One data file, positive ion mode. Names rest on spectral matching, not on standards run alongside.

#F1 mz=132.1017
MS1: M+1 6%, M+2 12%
69.070	6	C5H9+ (loss of CH5NO2)
86.096	100	C5H12N+ (loss of CH2O2)
114.064	3
Result: C6H14NO2+; most likely C6H13NO2 as [M+H]+. No structure assigned. Class: Carboxylic acids and derivatives. (p = 0.99). Elutes at 15.8 min. Energy setting: 40.
Possible structures for C6H13NO2 [M+H]+ (probability): Isoleucine, CCC(C)C(N)C(=O)O 23%; Leucine, CC(C)CC(N)C(=O)O 12%; Norleucine, CCCCC(N)C(=O)O 4%; not listed 61%

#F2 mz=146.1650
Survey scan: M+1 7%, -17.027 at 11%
56.050	2
57.034	9
58.065	6	C3H8N+ (loss of C4H12N2)
72.044	3
72.081	100	C4H10N+ (*CCCCN)
75.092	5	C3H11N2+ (loss of C4H9N)
84.081	6
86.060	3
100.112	3
112.112	25
128.099	6
129.139	11	C7H17N2+ (loss of NH3)
146.165	7	precursor
Result: C7H19N3, seen as [M+H]+. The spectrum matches spermidine, NCCCCNCCCN (MSI level 2). Class: Organic nitrogen compounds / Organonitrogen compounds. Elutes at 15.9 min. Energy setting: 40.

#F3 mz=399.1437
56.050	15	C3H6N+
61.011	5	C2H5S+
74.024	5
74.060	7	C3H8NO+
79.872	5
79.926	5
97.028	100	C5H5O2+
97.955	5
102.055	41	C4H8NO2+
106.918	5
136.062	91	C5H6N5+ protonated adenine
216.931	6
222.807	5
250.093	43	C10H12N5O3+ (*CC1OC(n2cnc3c(N)ncnc32)C(O)C1O)
360.851	6
Result: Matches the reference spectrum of S-adenosyl-L-methionine. Formula C15H22N6O5S, ion [M+H]+, structure c12ncnc(N)c1ncn2C1OC(C[S+](C)CCC(N)C(=O)[O-])C(O)C1O. Regioisomers cannot be ruled out by MS2. Compound class: Nucleosides, nucleotides, and analogues / 5-deoxyribonucleosides. Elutes at 15.9 min. Energy setting: 40.

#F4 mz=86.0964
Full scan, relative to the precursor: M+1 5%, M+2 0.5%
56.050	6	C3H6N+ (loss of C2H6)
57.058	19
58.065	7	C3H8N+ (loss of C2H4)
69.070	69	C5H9+ (loss of NH3)
69.928	5
75.103	5
76.978	5
78.112	6
86.096	100	precursor
Result: The ion is C5H12N+. (p = 1.00). Elutes at 15.9 min. Energy setting: 40.

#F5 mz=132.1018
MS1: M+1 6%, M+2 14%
69.070	5	C5H9+ (loss of CH5NO2)
86.096	100	C5H12N+ (loss of CH2O2)
114.065	4
Result: C6H14NO2+; most likely C6H13NO2 as [M+H]+. No structure assigned. Class: Carboxylic acids and derivatives. (p = 0.99). Elutes at 16.0 min. Energy setting: 40.
Possible structures for C6H13NO2 [M+H]+ (probability): Isoleucine, CCC(C)C(N)C(=O)O 23%; Leucine, CC(C)CC(N)C(=O)O 12%; Norleucine, CCCCC(N)C(=O)O 4%; not listed 61%

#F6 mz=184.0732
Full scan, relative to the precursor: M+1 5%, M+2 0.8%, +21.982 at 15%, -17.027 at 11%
60.081	16	C3H10N+
71.073	3
86.096	100	C5H12N+ (loss of H3PO4)
98.984	4	H4O4P+ (loss of C5H11N)
125.000	78	C2H6O4P+ (loss of C3H9N)
166.063	3
184.073	69	precursor
Result: The ion is C5H15NO4P+. (p = 1.00). Elutes at 16.0 min. Energy setting: 40.

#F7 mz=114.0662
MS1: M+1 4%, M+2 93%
62.024	2
67.022	2
71.029	2
71.068	1
86.071	14	C3H8N3+ (loss of CO)
114.066	100	precursor
Result: C4H8N3O+; most likely C4H7N3O as [M+H]+. No structure assigned. (p = 0.98). Elutes at 16.0 min. Energy setting: 40.
Possible structures for C4H7N3O [M+H]+ (probability): Creatinine, CN1CC(=O)NC1=N 30%; Cc1[nH]c(N)nc1O (in silico) 8%; not listed 62%

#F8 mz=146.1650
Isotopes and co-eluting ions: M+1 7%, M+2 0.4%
56.050	4
57.034	10
58.065	6	C3H8N+ (loss of C4H12N2)
72.044	2
72.081	100	C4H10N+ (*CCCCN)
75.092	6	C3H11N2+ (loss of C4H9N)
84.081	5
112.112	26
128.100	5
129.138	12	C7H17N2+ (loss of NH3)
146.165	7	precursor
Result: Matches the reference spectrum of spermidine. Formula C7H19N3, ion [M+H]+, structure C(CN)CNCCCCN. Belongs to Organic nitrogen compounds / Organonitrogen compounds. Elutes at 16.1 min. Energy setting: 40.

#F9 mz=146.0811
56.050	3
57.034	11	C3H5O+ (loss of C3H7NO2)
58.065	5	C3H8N+ (loss of C3H4O3)
72.081	100	C4H10N+ (loss of C2H2O3)
75.092	5
84.081	5	C5H10N+ (loss of CH2O3)
100.103	2
112.112	23
128.071	2
128.099	5
129.139	12
146.081	20	precursor
Result: C6H12NO3+; most likely C6H11NO3 as [M+H]+. No structure assigned. Class: Carboxylic acids and derivatives. (p = 0.96). Elutes at 16.1 min. Energy setting: 40.

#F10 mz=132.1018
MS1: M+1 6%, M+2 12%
69.070	7	C5H9+ (loss of CH5NO2)
86.096	100	C5H12N+ (loss of CH2O2)
114.064	3
132.102	2	precursor
Result: C6H14NO2+; most likely C6H13NO2 as [M+H]+. No structure assigned. Class: Carboxylic acids and derivatives. (p = 0.99). Elutes at 16.2 min. Energy setting: 40.
Possible structures for C6H13NO2 [M+H]+ (probability): Isoleucine, CCC(C)C(N)C(=O)O 23%; Leucine, CC(C)CC(N)C(=O)O 12%; Norleucine, CCCCC(N)C(=O)O 4%; not listed 61%

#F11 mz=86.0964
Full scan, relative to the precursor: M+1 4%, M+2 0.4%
56.050	6	C3H6N+ (loss of C2H6)
56.999	4
57.058	24
69.034	15
69.070	90	C5H9+ (loss of NH3)
86.096	100	precursor
Result: The ion is C5H12N+. (p = 1.00). Elutes at 16.2 min. Energy setting: 40.

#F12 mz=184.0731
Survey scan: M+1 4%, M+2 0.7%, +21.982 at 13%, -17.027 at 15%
60.081	16	C3H10N+
71.073	4
86.096	100	C5H12N+ (loss of H3PO4)
98.984	6	H4O4P+ (loss of C5H11N)
101.008	3
104.107	3
125.000	81	C2H6O4P+ (loss of C3H9N)
166.062	4
184.073	70	precursor
Result: The ion is C5H15NO4P+. (p = 1.00). Elutes at 16.2 min. Energy setting: 40.

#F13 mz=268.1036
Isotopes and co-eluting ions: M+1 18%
59.969	4
62.982	9
136.062	100	C5H6N5+
164.930	7
190.944	6
Result: The ion is C10H14N5O4+. (p = 0.94). Elutes at 16.3 min. Energy setting: 40.
Possible structures for C10H13N5O4 [M+H]+ (probability): 2-(hydroxymethyl)-5-(2-imino-1H-purin-9-yl)oxolane-3,4-diol, N=c1nc2c(c[nH]1)ncn2C1OC(CO)C(O)C1O 12%; Adenosine, Nc1ncnc2c1ncn2C1OC(CO)C(O)C1O 8%; 2-(6-aminopurin-9-yl)oxane-3,4,5-triol, Nc1ncnc2c1ncn2C1OCC(O)C(O)C1O 4%; not listed 76%

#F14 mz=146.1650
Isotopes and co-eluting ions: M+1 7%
56.050	4
57.034	15
58.065	4	C3H8N+ (loss of C4H12N2)
72.044	3
72.081	100	C4H10N+ (*CCCCN)
75.092	7	C3H11N2+ (loss of C4H9N)
84.081	5
100.112	3
112.112	27
126.061	2
128.099	7
129.138	12	C7H17N2+ (loss of NH3)
130.030	2
146.165	8	precursor
Result: C7H19N3, seen as [M+H]+. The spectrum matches spermidine, NCCCCNCCCN (MSI level 2). Belongs to Organonitrogen compounds. Elutes at 16.3 min. Energy setting: 40.

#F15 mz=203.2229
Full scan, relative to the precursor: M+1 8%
58.065	7	C3H8N+
70.065	16	C4H8N+
71.060	4
72.081	6	C4H10N+
84.081	16	C5H10N+
88.087	11
112.112	100
116.070	13
129.139	52	C7H17N2+ (*CCCCNCCCN)
155.127	2
158.129	7
Result: Putatively Spermine (C10H26N4, [M+H]+): NCCCNCCCCNCCCN Isomers are not excluded. Belongs to Organic nitrogen compounds / Organonitrogen compounds. Elutes at 16.3 min. Energy setting: 40.

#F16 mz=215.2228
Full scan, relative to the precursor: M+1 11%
58.065	3
72.081	4
84.081	100	C5H10N+
86.096	2
98.096	5	C6H12N+
110.096	3
112.112	14	C7H14N+
127.123	11	C7H15N2+ (loss of C4H12N2)
129.139	13	C7H17N2+ (loss of C4H10N2)
141.138	5	C8H17N2+ (loss of C3H10N2)
170.146	4
Result: C11H27N4+; most likely C11H26N4 as [M+H]+. No structure assigned. Class: Organonitrogen compounds. (p = 0.98). Elutes at 16.3 min. Energy setting: 40.
Possible structures for C11H26N4 [M+H]+ (probability): C=NCCCNCCCCNCCCN 23%; 1,4,8,12-tetrazacyclopentadecane, C1CNCCCNCCNCCCNC1 6%; 1,4,7,11-tetrazacyclopentadecane, C1CCNCCNCCNCCCNC1 4%; not listed 67%

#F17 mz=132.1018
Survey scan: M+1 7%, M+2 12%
69.070	7	C5H9+ (loss of CH5NO2)
86.096	100	C5H12N+ (loss of CH2O2)
114.065	5
Result: C6H14NO2+; most likely C6H13NO2 as [M+H]+. No structure assigned. Class: Carboxylic acids and derivatives. (p = 0.99). Elutes at 16.3 min. Energy setting: 40.
Possible structures for C6H13NO2 [M+H]+ (probability): Isoleucine, CCC(C)C(N)C(=O)O 23%; Leucine, CC(C)CC(N)C(=O)O 12%; Norleucine, CCCCC(N)C(=O)O 4%; not listed 61%

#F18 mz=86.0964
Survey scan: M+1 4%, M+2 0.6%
56.050	13	C3H6N+ (loss of C2H6)
57.058	23
58.065	6	C3H8N+ (loss of C2H4)
69.034	11
69.070	88	C5H9+ (loss of NH3)
86.096	100	precursor
Result: The ion is C5H12N+. (p = 1.00). Elutes at 16.4 min. Energy setting: 40.

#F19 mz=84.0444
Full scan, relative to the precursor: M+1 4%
56.050	21	C3H6N+ (loss of CO)
63.978	1
79.940	1
84.044	100	precursor
Result: The ion is C4H6NO+. (p = 0.95). Elutes at 16.4 min. Energy setting: 40.
Possible structures for C4H5NO [M+H]+ (probability): 3-methylideneazetidin-2-one, C=C1CNC1=O 7%; 3-ethenylaziridin-2-one, C=CC1NC1=O 4%; allyl isocyanate, C=CCN=C=O 4%; not listed 85%

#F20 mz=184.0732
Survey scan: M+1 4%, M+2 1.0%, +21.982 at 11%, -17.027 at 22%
60.081	23	C3H10N+
70.065	4
71.073	2
86.096	100	C5H12N+ (loss of H3PO4)
98.984	4
101.008	3
104.107	5	C5H14NO+ (loss of HPO3)
124.112	2
125.000	95	C2H6O4P+ (loss of C3H9N)
138.127	3
166.064	3
184.073	89	precursor
Result: The ion is C5H15NO4P+. (p = 1.00). Elutes at 16.4 min. Energy setting: 40.

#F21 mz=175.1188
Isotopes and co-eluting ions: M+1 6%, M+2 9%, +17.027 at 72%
60.056	48
70.065	100	C4H8N+
72.081	5	C4H10N+
112.087	5	C5H10N3+ (loss of CH5NO2)
116.071	50	C5H10NO2+ (*CCCC(N)C(=O)O)
130.097	19	C5H12N3O+ (loss of CH3NO)
134.091	2
157.107	3
158.092	10	C6H12N3O2+ (loss of NH3)
175.119	26	precursor
Result: Level 2: Arginine | C6H14N4O2 | [M+H]+ | NC(CCCNC(=N)N)C(=O)O. Belongs to Organic acids and derivatives > Carboxylic acids and derivatives. Elutes at 16.4 min. Energy setting: 40.

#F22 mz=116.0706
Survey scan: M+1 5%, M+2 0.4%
70.065	100	C4H8N+ (loss of CH2O2)
116.071	28	precursor
Result: The ion is C5H10NO2+. Possibly formed in the source. (p = 0.98). Elutes at 16.4 min. Energy setting: 40.

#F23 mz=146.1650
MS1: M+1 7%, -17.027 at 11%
56.050	3
57.034	8
58.065	5	C3H8N+ (loss of C4H12N2)
72.081	100	C4H10N+ (*CCCCN)
75.092	7	C3H11N2+ (loss of C4H9N)
84.081	4
86.060	2
100.104	2
100.112	3
112.112	26
128.071	2
128.099	5
129.139	10	C7H17N2+ (loss of NH3)
146.165	10	precursor
Result: Putatively spermidine (C7H19N3, [M+H]+): NCCCCNCCCN. Compound class: Organonitrogen compounds. Elutes at 16.5 min. Energy setting: 40.

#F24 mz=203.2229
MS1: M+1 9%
58.065	7	C3H8N+
70.065	8	C4H8N+
72.081	6	C4H10N+
84.081	13	C5H10N+
88.087	3
112.112	100
116.070	5
129.138	53	C7H17N2+ (*CCCCNCCCN)
158.129	3
Result: C10H26N4, seen as [M+H]+. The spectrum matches Spermine, NCCCNCCCCNCCCN (MSI level 2). (Organic nitrogen compounds > Organonitrogen compounds). Elutes at 16.5 min. Energy setting: 40.

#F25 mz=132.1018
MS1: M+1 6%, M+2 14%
69.070	7	C5H9+ (loss of CH5NO2)
86.096	100	C5H12N+ (loss of CH2O2)
114.065	3
132.102	2	precursor
Result: C6H14NO2+; most likely C6H13NO2 as [M+H]+. No structure assigned. Class: Carboxylic acids and derivatives. (p = 0.99). Elutes at 16.5 min. Energy setting: 40.
Possible structures for C6H13NO2 [M+H]+ (probability): Isoleucine, CCC(C)C(N)C(=O)O 23%; Leucine, CC(C)CC(N)C(=O)O 12%; Norleucine, CCCCC(N)C(=O)O 4%; not listed 61%

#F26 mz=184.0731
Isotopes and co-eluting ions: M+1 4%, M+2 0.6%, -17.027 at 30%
60.081	17	C3H10N+
70.065	3
71.073	4
86.096	100	C5H12N+ (loss of H3PO4)
98.984	6	H4O4P+ (loss of C5H11N)
101.008	4
104.107	3
125.000	77	C2H6O4P+ (loss of C3H9N)
138.127	3
166.063	4
184.073	71	precursor
Result: The ion is C5H15NO4P+. (p = 1.00). Elutes at 16.6 min. Energy setting: 40.

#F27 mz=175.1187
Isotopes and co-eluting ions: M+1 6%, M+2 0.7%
60.056	55
70.065	100	C4H8N+
72.081	7	C4H10N+
112.087	10	C5H10N3+ (loss of CH5NO2)
116.071	48	C5H10NO2+ (*CCCC(N)C(=O)O)
130.098	19	C5H12N3O+ (loss of CH3NO)
158.092	13	C6H12N3O2+ (loss of NH3)
175.119	29	precursor
Result: Arginine, C6H14N4O2, [M+H]+, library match (level 2). SMILES C(N)(CCCNC(=N)N)C(=O)O A positional isomer or stereoisomer could give the same spectrum. Belongs to Organic acids and derivatives / Carboxylic acids and derivatives. Elutes at 16.6 min. Energy setting: 40.

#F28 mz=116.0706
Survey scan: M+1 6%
70.065	100	C4H8N+ (loss of CH2O2)
116.071	26	precursor
Result: The ion is C5H10NO2+. Possibly formed in the source. (p = 0.98). Elutes at 16.6 min. Energy setting: 40.

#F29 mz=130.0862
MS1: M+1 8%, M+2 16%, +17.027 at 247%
70.065	4	C4H8N+ (loss of C2H4O2)
71.049	3
84.081	100	C5H10N+ (loss of CH2O2)
111.091	4
112.076	3
113.106	8
130.086	43	precursor
Result: The ion is C6H12NO2+. Class: Carboxylic acids and derivatives. (p = 1.00). Elutes at 16.7 min. Energy setting: 40.

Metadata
Organism or sample type: Mus musculus
MS platform: Thermo Q Exactive Orbitrap
Study design: Mouse embryonic stem cell derived eye organoids were analysed by LC-MS/MS without isotopic labeling to document the natural abundance of isotopic carbons in metabolites. Three biologically independent samples were collected with no treatment.
Run details: extract: 80% methanol; strain: Rx-GFP knock-in EB5 embryonic stem cell line; material: embryonic stem cell derived eye organoids; genotype: wild type; treatment: none (no isotopic labeling)
Title: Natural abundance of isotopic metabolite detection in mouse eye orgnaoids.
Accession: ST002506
